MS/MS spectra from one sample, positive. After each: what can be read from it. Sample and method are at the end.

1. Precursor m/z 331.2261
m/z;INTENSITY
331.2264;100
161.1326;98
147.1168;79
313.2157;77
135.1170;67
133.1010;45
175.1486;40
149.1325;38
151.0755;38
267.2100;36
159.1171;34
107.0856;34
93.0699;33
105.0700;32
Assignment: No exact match. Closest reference: Muricholic acid, CC(CCC(=O)O)C1CCC2C3C(O)C(O)C4CC(O)CCC4(C)C3CCC12C ([M+H-2H2O]+ 373.2737), shifted by -42.0470 (-C3H6). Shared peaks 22, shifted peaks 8. That gives C21H31O3+. Treat the relationship as a lead only. Eluted at 4.2 min.
Peak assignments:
93.0699: C7H9+
105.0700: C8H9+
107.0856: C8H11+
133.1010: C10H13+
135.1170: C10H15+
147.1168: C11H15+
149.1325: C11H17+
151.0755: C9H11O2+
159.1171: C12H15+
161.1326: C12H17+
175.1486: C13H19+
313.2157: C21H29O2+
331.2264: C21H31O3+ precursor

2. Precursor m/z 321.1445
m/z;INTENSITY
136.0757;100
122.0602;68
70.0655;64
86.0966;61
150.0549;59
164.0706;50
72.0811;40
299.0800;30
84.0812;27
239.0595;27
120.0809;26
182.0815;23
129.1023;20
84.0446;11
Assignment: Ion formula probably C16H21N2O5+. (p = 0.56). Eluted at 2.7 min.
Ranked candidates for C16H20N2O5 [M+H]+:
CC1=C(O)C(=CO)C(CO)=CN1Cc1cnc(C)c(O)c1CO, p=0.07
Cc1ncc(Cc2nc(C)c(O)c(CO)c2CO)c(CO)c1O, p=0.04
Cc1ncc(CO)c(Cc2nc(C)c(O)c(CO)c2CO)c1O, p=0.04
CC1=C(O)C(=CO)C(CO)=CN1Cc1c(CO)cnc(C)c1O, p=0.03
none of these, p=0.82
Peak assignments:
70.0655: C4H8N+
72.0811: C4H10N+
84.0446: C4H6NO+
84.0812: C5H10N+
86.0966: C5H12N+
120.0809: C8H10N+
122.0602: C7H8NO+
129.1023: C6H13N2O+
136.0757: C8H10NO+
150.0549: C8H8NO2+
164.0706: C9H10NO2+
182.0815: C9H12NO3+

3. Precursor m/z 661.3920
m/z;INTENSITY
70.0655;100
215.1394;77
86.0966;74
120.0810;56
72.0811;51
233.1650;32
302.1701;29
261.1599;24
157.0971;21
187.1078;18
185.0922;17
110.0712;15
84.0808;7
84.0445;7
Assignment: Likely formula C33H52N6O8 ([M+H]+, ion C33H53N6O8+). Likely class: Polypeptides. (p = 0.97). Eluted at 3.4 min.
Ranked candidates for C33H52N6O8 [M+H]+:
CC(C)CC(NC(=O)C(N)Cc1ccccc1)C(=O)NC(C(=O)NC(CO)C(=O)N1CCCC1C(=O)NC(C(=O)O)C(C)C)C(C)C (in silico), p=0.14
none of these, p=0.86
Peak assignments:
70.0655: C4H8N+
72.0811: C4H10N+
84.0445: C4H6NO+
84.0808: C5H10N+
86.0966: C5H12N+
110.0712: C5H8N3+
120.0810: C8H10N+
157.0971: C7H13N2O2+
185.0922: C8H13N2O3+
187.1078: C8H15N2O3+
215.1394: C10H19N2O3+
233.1650: C14H21N2O+
261.1599: C15H21N2O2+

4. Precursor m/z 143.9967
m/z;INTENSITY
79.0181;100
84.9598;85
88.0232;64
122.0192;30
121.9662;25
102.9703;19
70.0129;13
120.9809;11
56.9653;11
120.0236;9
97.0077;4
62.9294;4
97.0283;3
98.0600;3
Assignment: No annotation. Eluted at 3.3 min.

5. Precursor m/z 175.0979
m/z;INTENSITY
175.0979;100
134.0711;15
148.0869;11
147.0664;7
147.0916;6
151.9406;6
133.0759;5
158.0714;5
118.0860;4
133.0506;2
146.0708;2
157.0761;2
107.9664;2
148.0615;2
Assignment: The ion is C9H11N4+. (p = 0.99). Eluted at 7.5 min.
Peak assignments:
133.0506: C6H5N4+
133.0759: C8H9N2+
134.0711: C7H8N3+
146.0708: C8H8N3+
147.0664: C7H7N4+
148.0869: C8H10N3+
158.0714: C9H8N3+
175.0979: C9H11N4+ precursor

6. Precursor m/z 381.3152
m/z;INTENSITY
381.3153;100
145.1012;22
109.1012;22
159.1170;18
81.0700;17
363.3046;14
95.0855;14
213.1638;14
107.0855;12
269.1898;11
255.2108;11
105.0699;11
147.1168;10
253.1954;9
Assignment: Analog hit: 24-oxocholesterol (LMST01010133) | CC(C)C(=O)CCC(C)C1CCC2C3CC=C4CC(O)CCC4(C)C3CCC12C | [M+H-H2O]+ | delta -2.0157 | -H2. (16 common, 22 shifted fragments) Ion formula C27H41O+. The link is tentative. Eluted at 4.4 min.
Peak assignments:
81.0700: C6H9+
95.0855: C7H11+
105.0699: C8H9+
107.0855: C8H11+
109.1012: C8H13+
145.1012: C11H13+
147.1168: C11H15+
159.1170: C12H15+
213.1638: C16H21+
253.1954: C19H25+
255.2108: C19H27+
363.3046: C27H39+
381.3153: C27H41O+ precursor

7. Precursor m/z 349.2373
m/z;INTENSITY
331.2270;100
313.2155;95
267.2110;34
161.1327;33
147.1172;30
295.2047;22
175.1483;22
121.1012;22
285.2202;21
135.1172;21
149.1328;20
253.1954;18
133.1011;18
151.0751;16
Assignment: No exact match. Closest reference: aphidicolin, CC1(CO)C(O)CCC2(C)C1CCC1CC3CC12CCC3(O)CO ([M+H-H2O]+ 321.2424), shifted by +27.9949 (+CO). (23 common, 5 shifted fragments) Ion formula C21H33O4+. The link is tentative. Eluted at 4.2 min.
Peak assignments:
121.1012: C9H13+
133.1011: C10H13+
135.1172: C10H15+
147.1172: C11H15+
149.1328: C11H17+
161.1327: C12H17+
175.1483: C13H19+
267.2110: C20H27+
285.2202: C20H29O+
295.2047: C21H27O+
313.2155: C21H29O2+
331.2270: C21H31O3+

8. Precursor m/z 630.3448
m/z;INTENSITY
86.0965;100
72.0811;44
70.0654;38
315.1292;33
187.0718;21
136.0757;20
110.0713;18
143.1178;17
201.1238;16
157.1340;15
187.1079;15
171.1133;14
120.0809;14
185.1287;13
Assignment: Likely formula C27H47N7O10 ([M+H]+, ion C27H48N7O10+). (p = 0.90). Eluted at 3.0 min.
Peak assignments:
70.0654: C4H8N+
72.0811: C4H10N+
86.0965: C5H12N+
110.0713: C5H8N3+
120.0809: C8H10N+
136.0757: C8H10NO+
143.1178: C7H15N2O+
157.1340: C8H17N2O+
171.1133: C8H15N2O2+
185.1287: C9H17N2O2+
187.1079: C8H15N2O3+
201.1238: C9H17N2O3+

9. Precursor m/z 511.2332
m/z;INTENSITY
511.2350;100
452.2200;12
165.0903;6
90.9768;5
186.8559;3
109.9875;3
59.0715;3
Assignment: Unknown. Eluted at 6.4 min.

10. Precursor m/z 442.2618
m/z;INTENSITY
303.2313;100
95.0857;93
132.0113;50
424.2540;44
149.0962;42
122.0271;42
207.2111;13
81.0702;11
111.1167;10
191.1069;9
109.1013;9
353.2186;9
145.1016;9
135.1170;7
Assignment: Likely formula C23H39NO5S ([M+H]+, ion C23H40NO5S+). (p = 0.91). Eluted at 5.5 min.
Peak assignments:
81.0702: C6H9+
95.0857: C7H11+
109.1013: C8H13+
111.1167: C8H15+
122.0271: C3H8NO2S+
132.0113: C4H6NO2S+
135.1170: C10H15+
145.1016: C11H13+
149.0962: C10H13O+
191.1069: C12H15O2+
207.2111: C15H27+
303.2313: C20H31O2+

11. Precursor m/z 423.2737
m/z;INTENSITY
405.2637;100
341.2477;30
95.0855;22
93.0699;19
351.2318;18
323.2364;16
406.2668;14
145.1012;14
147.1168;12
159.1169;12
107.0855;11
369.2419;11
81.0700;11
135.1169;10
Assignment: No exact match. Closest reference: 12-Ketolithocholic acid, CC(CCC(=O)O)C1CCC2C3CCC4CC(O)CCC4(C)C3CC(=O)C12C ([M+H]+ 391.2843), shifted by +31.9898 (+O2). 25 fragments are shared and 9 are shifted. Formula C24H38O6, [M+H]+. Treat the relationship as a lead only. Eluted at 4.8 min.
Peak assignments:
81.0700: C6H9+
93.0699: C7H9+
95.0855: C7H11+
107.0855: C8H11+
135.1169: C10H15+
145.1012: C11H13+
147.1168: C11H15+
159.1169: C12H15+
341.2477: C23H33O2+
351.2318: C24H31O2+
369.2419: C24H33O3+
405.2637: C24H37O5+

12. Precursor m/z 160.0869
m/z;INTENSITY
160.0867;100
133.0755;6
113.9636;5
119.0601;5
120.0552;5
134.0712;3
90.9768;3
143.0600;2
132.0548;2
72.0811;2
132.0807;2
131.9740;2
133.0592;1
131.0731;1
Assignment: The ion is C9H10N3+. (p = 0.99). Eluted at 7.2 min.
Peak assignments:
119.0601: C7H7N2+
120.0552: C6H6N3+
132.0548: C7H6N3+
133.0755: C8H9N2+
134.0712: C7H8N3+
143.0600: C9H7N2+
160.0867: C9H10N3+ precursor

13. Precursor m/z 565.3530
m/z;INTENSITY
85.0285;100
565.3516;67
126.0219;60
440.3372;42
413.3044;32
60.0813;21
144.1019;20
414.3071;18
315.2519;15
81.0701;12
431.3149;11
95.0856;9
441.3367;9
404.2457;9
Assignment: Likely formula C27H52N2O8S ([M+H]+, ion C27H53N2O8S+). Likely class: Fatty Acyls. (p = 0.92). Eluted at 4.8 min.
Ranked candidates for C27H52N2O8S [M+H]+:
C[N+](C)(C)CC(CC(=O)[O-])OC(=O)CCCCCCCCCCCCCCCCC(=O)NCCS(=O)(=O)O (in silico), p=0.22
none of these, p=0.78
Peak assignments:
60.0813: C3H10N+
81.0701: C6H9+
85.0285: C4H5O2+
95.0856: C7H11+
126.0219: C2H8NO3S+
144.1019: C7H14NO2+
315.2519: C18H35O4+
404.2457: C20H38NO5S+
414.3071: C26H42N2S+•
440.3372: C25H46NO5+
565.3516: C27H53N2O8S+ precursor

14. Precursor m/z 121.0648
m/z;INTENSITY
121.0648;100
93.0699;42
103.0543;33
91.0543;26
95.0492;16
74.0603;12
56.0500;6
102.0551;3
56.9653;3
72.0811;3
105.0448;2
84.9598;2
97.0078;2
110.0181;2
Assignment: The ion is C8H9O+. (p = 1.00). Eluted at 0.4 min.
Peak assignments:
91.0543: C7H7+
93.0699: C7H9+
95.0492: C6H7O+
103.0543: C8H7+
121.0648: C8H9O+ precursor

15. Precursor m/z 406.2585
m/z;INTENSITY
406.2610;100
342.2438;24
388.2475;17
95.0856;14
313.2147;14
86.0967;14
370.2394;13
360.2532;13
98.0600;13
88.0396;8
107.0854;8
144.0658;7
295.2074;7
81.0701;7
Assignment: Likely formula C23H35NO5 ([M+H]+, ion C23H36NO5+). (p = 0.70). Eluted at 3.7 min.
Peak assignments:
81.0701: C6H9+
86.0967: C5H12N+
88.0396: C3H6NO2+
95.0856: C7H11+
98.0600: C5H8NO+
107.0854: C8H11+
144.0658: C6H10NO3+
342.2438: C22H32NO2+
360.2532: C22H34NO3+
370.2394: C23H32NO3+
388.2475: C23H34NO4+
406.2610: C23H36NO5+ precursor

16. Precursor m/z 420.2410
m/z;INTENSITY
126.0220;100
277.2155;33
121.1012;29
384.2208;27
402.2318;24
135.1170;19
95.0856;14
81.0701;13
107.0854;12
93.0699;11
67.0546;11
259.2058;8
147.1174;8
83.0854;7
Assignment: Likely formula C20H37NO6S ([M+H]+, ion C20H38NO6S+). (p = 0.84). Eluted at 5.0 min.
Peak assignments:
67.0546: C5H7+
81.0701: C6H9+
83.0854: C6H11+
93.0699: C7H9+
95.0856: C7H11+
107.0854: C8H11+
121.1012: C9H13+
126.0220: C2H8NO3S+
135.1170: C10H15+
147.1174: C11H15+
259.2058: C18H27O+
277.2155: C18H29O2+
384.2208: C20H34NO4S+
402.2318: C20H36NO5S+

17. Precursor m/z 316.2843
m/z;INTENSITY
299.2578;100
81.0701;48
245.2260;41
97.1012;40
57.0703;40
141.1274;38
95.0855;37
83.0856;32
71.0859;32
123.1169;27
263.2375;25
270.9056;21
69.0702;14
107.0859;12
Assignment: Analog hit: 9,10-Dihydroxystearic acid | CCCCCCCCC(O)C(O)CCCCCCCC(=O)O | [M+NH4]+ | delta -18.0106 | -H2O. 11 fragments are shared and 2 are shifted. That gives C18H38NO3+. The link is tentative. Eluted at 7.1 min.
Peak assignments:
57.0703: C4H9+
69.0702: C5H9+
71.0859: C5H11+
81.0701: C6H9+
83.0856: C6H11+
95.0855: C7H11+
97.1012: C7H13+
245.2260: C18H29+
263.2375: C18H31O+
299.2578: C18H35O3+

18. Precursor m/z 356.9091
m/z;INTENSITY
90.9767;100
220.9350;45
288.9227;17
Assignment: Unknown. Eluted at 7.3 min.

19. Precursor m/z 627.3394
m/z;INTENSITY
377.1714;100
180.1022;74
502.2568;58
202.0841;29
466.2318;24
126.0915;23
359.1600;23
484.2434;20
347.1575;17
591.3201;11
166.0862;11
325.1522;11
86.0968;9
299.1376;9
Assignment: Likely formula C33H46N4O8 ([M+H]+, ion C33H47N4O8+). Likely class: Tetrapyrroles and derivatives. (p = 0.92). Eluted at 4.3 min.
Peak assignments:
86.0968: C5H12N+
126.0915: C7H12NO+
166.0862: C9H12NO2+
180.1022: C10H14NO2+
359.1600: C19H23N2O5+
377.1714: C19H25N2O6+
466.2318: C23H34N2O8+•
484.2434: C26H34N3O6+
591.3201: C33H43N4O6+

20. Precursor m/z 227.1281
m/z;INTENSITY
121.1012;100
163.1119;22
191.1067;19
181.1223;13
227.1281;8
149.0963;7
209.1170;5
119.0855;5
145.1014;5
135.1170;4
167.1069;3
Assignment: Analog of 2-Methyl-3-methoxy-4-phenylbutyric acid (COC(Cc1ccccc1)C(C)C(=O)O); mass difference +18.0106, +H2O. 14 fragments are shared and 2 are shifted. Ion formula C12H19O4+. The scaffold is a hypothesis. Eluted at 2.6 min.
Peak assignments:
119.0855: C9H11+
121.1012: C9H13+
135.1170: C10H15+
145.1014: C11H13+
149.0963: C10H13O+
163.1119: C11H15O+
167.1069: C10H15O2+
181.1223: C11H17O2+
191.1067: C12H15O2+
209.1170: C12H17O3+
227.1281: C12H19O4+ precursor

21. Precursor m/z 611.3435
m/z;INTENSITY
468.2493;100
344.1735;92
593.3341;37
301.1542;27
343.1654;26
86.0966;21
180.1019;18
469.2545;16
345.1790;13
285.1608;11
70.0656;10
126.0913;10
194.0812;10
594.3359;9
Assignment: Likely formula C33H46N4O7 ([M+H]+, ion C33H47N4O7+). Likely class: Tetrapyrroles and derivatives. (p = 0.95). Eluted at 3.6 min.
Peak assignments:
70.0656: C4H8N+
86.0966: C5H12N+
126.0913: C7H12NO+
180.1019: C10H14NO2+
194.0812: C10H12NO3+
285.1608: C17H21N2O2+
301.1542: C17H21N2O3+
343.1654: C19H23N2O4+
344.1735: C19H24N2O4+•
468.2493: C26H34N3O5+
593.3341: C33H45N4O6+

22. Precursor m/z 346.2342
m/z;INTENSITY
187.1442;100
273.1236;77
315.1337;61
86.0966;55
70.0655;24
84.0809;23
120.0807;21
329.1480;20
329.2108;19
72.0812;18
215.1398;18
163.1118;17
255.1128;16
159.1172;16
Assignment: Likely formula C16H31N3O5 ([M+H]+, ion C16H32N3O5+). (p = 0.95). Eluted at 2.6 min.
Peak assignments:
70.0655: C4H8N+
72.0812: C4H10N+
84.0809: C5H10N+
86.0966: C5H12N+
120.0807: C8H10N+
159.1172: C12H15+
163.1118: C11H15O+
187.1442: C9H19N2O2+
215.1398: C10H19N2O3+

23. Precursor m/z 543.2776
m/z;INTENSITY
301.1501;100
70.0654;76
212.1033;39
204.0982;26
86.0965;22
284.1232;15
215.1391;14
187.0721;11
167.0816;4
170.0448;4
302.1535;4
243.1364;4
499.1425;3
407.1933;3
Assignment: Likely formula C23H38N6O9 ([M+H]+, ion C23H39N6O9+). (p = 0.90). Eluted at 0.7 min.
Peak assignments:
70.0654: C4H8N+
86.0965: C5H12N+
167.0816: C8H11N2O2+
170.0448: C7H8NO4+
204.0982: C7H14N3O4+
212.1033: C9H14N3O3+
215.1391: C10H19N2O3+

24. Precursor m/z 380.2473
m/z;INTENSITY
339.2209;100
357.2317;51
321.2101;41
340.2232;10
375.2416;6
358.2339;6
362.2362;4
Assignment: Unknown. Eluted at 6.9 min.

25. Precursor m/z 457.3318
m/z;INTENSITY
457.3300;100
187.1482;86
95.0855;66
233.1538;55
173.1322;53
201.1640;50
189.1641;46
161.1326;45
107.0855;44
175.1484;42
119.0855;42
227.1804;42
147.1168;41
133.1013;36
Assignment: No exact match. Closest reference: Platanic acid, CC(=O)C1CCC2(C(=O)O)CCC3(C)C(CCC4C5(C)CCC(O)C(C)(C)C5CCC43C)C12 ([M+H]+ 459.3469), shifted by -2.0157 (-H2). 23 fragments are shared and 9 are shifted. So [M+H]+ of C29H44O4. Suggests two fewer hydrogens (one more ring or double bond). The link is tentative. Eluted at 4.9 min.
Peak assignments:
95.0855: C7H11+
107.0855: C8H11+
119.0855: C9H11+
133.1013: C10H13+
147.1168: C11H15+
161.1326: C12H17+
173.1322: C13H17+
175.1484: C13H19+
187.1482: C14H19+
189.1641: C14H21+
201.1640: C15H21+
233.1538: C15H21O2+
457.3300: C29H45O4+ precursor

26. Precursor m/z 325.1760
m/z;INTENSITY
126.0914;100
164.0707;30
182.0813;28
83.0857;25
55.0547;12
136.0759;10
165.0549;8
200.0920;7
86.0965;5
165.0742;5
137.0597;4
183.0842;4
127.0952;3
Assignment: Ion formula probably C16H25N2O5+. (p = 0.58). Eluted at 2.9 min.
Peak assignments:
55.0547: C4H7+
83.0857: C6H11+
86.0965: C5H12N+
126.0914: C7H12NO+
136.0759: C8H10NO+
137.0597: C8H9O2+
164.0707: C9H10NO2+
165.0549: C9H9O3+
182.0813: C9H12NO3+
200.0920: C9H14NO4+

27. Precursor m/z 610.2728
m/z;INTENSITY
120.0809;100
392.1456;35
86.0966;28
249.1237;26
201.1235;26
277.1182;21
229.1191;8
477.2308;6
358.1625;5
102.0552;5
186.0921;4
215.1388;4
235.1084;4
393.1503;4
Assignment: Likely formula C27H39N5O11 ([M+H]+, ion C27H40N5O11+). Likely class: Polypeptides. (p = 0.99). Eluted at 2.4 min.
Ranked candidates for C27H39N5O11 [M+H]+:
CCC(C)C(NC(=O)C(CC(=O)O)NC(=O)C(CCC(=O)O)NC(=O)C(N)Cc1ccccc1)C(=O)NC(CO)C(=O)O (in silico), p=0.12
CC(C)CC(NC(=O)C(CC(=O)O)NC(=O)C(CCC(=O)O)NC(=O)C(N)Cc1ccccc1)C(=O)NC(CO)C(=O)O (in silico), p=0.04
none of these, p=0.84
Peak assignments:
86.0966: C5H12N+
102.0552: C4H8NO2+
120.0809: C8H10N+
186.0921: C12H12NO+
201.1235: C9H17N2O3+
215.1388: C10H19N2O3+
229.1191: C10H17N2O4+
235.1084: C12H15N2O3+
249.1237: C13H17N2O3+
277.1182: C14H17N2O4+
392.1456: C18H22N3O7+

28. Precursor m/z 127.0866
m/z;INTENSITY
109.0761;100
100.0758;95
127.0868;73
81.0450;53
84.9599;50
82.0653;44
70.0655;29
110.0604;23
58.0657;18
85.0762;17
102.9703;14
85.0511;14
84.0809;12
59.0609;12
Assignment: The ion is C6H11N2O+. (p = 0.99). Eluted at 7.6 min.
Peak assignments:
58.0657: C3H8N+
59.0609: C2H7N2+
70.0655: C4H8N+
81.0450: C4H5N2+
82.0653: C5H8N+
84.0809: C5H10N+
85.0762: C4H9N2+
100.0758: C5H10NO+
109.0761: C6H9N2+
110.0604: C6H8NO+
127.0868: C6H11N2O+ precursor

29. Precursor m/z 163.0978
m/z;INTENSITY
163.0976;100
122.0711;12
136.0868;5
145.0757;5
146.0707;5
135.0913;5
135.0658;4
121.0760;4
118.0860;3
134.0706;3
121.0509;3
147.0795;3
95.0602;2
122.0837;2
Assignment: The ion is C8H11N4+. (p = 0.99). Eluted at 7.7 min.
Peak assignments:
95.0602: C5H7N2+
121.0509: C5H5N4+
121.0760: C7H9N2+
122.0711: C6H8N3+
122.0837: C7H10N2+•
134.0706: C7H8N3+
135.0658: C6H7N4+
136.0868: C7H10N3+
146.0707: C8H8N3+
147.0795: C8H9N3+•
163.0976: C8H11N4+ precursor

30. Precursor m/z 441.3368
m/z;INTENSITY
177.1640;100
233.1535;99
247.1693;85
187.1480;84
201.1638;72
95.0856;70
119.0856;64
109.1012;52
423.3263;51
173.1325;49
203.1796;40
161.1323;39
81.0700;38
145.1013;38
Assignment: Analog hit: 3-Hydroxy-11-ursen-28,13-olide | CC1CCC23CCC4(C)C5(C)CCC6C(C)(C)C(O)CCC6(C)C5C=CC4(OC2=O)C3C1C | [M+H]+ | delta -14.0157 | -CH2. (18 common, 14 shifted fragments) Formula C29H44O3, [M+H]+. The formula is firmer than the structure. Eluted at 6.4 min.
Peak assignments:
81.0700: C6H9+
95.0856: C7H11+
109.1012: C8H13+
119.0856: C9H11+
145.1013: C11H13+
161.1323: C12H17+
173.1325: C13H17+
177.1640: C13H21+
187.1480: C14H19+
201.1638: C15H21+
203.1796: C15H23+
233.1535: C15H21O2+
247.1693: C16H23O2+
423.3263: C29H43O2+

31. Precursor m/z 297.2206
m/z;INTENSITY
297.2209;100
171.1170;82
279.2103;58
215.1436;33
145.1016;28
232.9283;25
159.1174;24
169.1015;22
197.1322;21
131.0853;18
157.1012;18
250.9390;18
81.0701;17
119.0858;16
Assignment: The ion is C21H29O+. Likely class: Steroids and steroid derivatives. (p = 1.00). Eluted at 3.5 min.
Peak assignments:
81.0701: C6H9+
119.0858: C9H11+
131.0853: C10H11+
145.1016: C11H13+
157.1012: C12H13+
159.1174: C12H15+
169.1015: C13H13+
171.1170: C13H15+
197.1322: C15H17+
215.1436: C15H19O+
279.2103: C21H27+
297.2209: C21H29O+ precursor

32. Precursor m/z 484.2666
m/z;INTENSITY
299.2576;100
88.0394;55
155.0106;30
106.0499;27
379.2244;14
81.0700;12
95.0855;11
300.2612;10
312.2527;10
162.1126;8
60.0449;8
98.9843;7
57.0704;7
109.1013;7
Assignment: [M+H]+ of LPS 15:0, C21H42NO9P. (p = 0.93). Eluted at 5.7 min.
Peak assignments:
57.0704: C4H9+
60.0449: C2H6NO+
81.0700: C6H9+
88.0394: C3H6NO2+
95.0855: C7H11+
98.9843: H4O4P+
106.0499: C3H8NO3+
109.1013: C8H13+
155.0106: C3H8O5P+
162.1126: C7H16NO3+
299.2576: C18H35O3+
312.2527: C18H34NO3+
379.2244: C18H36O6P+

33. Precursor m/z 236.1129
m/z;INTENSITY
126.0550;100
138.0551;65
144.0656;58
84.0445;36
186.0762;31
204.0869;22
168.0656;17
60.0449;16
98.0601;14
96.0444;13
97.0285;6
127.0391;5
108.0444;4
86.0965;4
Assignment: The ion is C9H18NO6+. Likely class: Organooxygen compounds. (p = 1.00). Eluted at 0.3 min.
Peak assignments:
60.0449: C2H6NO+
84.0445: C4H6NO+
96.0444: C5H6NO+
97.0285: C5H5O2+
98.0601: C5H8NO+
108.0444: C6H6NO+
126.0550: C6H8NO2+
127.0391: C6H7O3+
138.0551: C7H8NO2+
144.0656: C6H10NO3+
168.0656: C8H10NO3+
186.0762: C8H12NO4+
204.0869: C8H14NO5+

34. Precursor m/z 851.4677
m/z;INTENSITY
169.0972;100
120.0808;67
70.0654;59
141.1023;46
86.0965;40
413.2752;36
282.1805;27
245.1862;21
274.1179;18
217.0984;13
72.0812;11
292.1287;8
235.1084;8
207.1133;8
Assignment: The ion is C43H63N8O10+. (p = 0.90). Eluted at 4.0 min.
Peak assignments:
70.0654: C4H8N+
72.0812: C4H10N+
86.0965: C5H12N+
120.0808: C8H10N+
141.1023: C7H13N2O+
169.0972: C8H13N2O2+
207.1133: C11H15N2O2+
235.1084: C12H15N2O3+
245.1862: C12H25N2O3+
274.1179: C14H16N3O3+
282.1805: C14H24N3O3+
292.1287: C14H18N3O4+

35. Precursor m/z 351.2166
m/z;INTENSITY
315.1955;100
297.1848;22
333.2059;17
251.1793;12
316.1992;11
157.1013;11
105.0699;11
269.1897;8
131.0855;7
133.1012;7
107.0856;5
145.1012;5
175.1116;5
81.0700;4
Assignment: Likely formula C20H30O5 ([M+H]+, ion C20H31O5+). (p = 0.92). Eluted at 3.6 min.
Peak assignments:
81.0700: C6H9+
105.0699: C8H9+
107.0856: C8H11+
131.0855: C10H11+
133.1012: C10H13+
145.1012: C11H13+
157.1013: C12H13+
175.1116: C12H15O+
251.1793: C19H23+
269.1897: C19H25O+
297.1848: C20H25O2+
315.1955: C20H27O3+
333.2059: C20H29O4+
